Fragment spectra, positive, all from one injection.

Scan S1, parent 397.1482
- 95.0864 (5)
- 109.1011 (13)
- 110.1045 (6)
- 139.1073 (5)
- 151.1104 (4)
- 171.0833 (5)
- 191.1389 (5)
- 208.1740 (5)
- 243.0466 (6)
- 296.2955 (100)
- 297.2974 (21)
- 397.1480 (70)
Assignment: Not annotated. It comes off at 5.0 min.

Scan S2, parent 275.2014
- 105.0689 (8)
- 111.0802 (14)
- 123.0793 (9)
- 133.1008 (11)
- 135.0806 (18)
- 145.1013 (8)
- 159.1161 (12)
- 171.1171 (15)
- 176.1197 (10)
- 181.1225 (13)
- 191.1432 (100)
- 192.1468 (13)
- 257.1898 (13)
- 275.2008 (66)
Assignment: Composition C18H27O2+; not identified further. It comes off at 5.8 min.
Assigned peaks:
275.2008 precursor
257.1898 C18H25O+ (loss of H2O)
181.1225 C11H17O2+ (loss of C7H10)
171.1171 C13H15+
159.1161 C12H15+
111.0802 C7H11O+
105.0689 C8H9+

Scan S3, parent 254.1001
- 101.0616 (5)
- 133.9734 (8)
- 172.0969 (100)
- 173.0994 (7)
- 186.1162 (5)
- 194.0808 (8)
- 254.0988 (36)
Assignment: C10H17NNaO5+; most likely C10H17NO5 as [M+Na]+. No structure assigned. Class: Carboxylic acids and derivatives. It comes off at 9.7 min.
Assigned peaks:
254.0988 precursor
194.0808 C10H12NO3+ (loss of H5NaO2)
172.0969 C8H14NO3+ (loss of C2H3NaO2)
Ranked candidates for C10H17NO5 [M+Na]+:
42% 2-[acetyl(2-acetyloxyethyl)amino]ethyl acetate, CC(=O)OCCN(CCOC(C)=O)C(C)=O
4% (2-acetamido-3-acetyloxybutyl) acetate, CC(=O)NC(COC(C)=O)C(C)OC(C)=O
3% CC(=O)OCC(COC(C)=O)N(C)C(C)=O (in silico)
51% not listed

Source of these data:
Sample origin: Cyanobacteria
Mass spectrometer: maXis
Data set: Cyanobacteria Plate 32 33 34
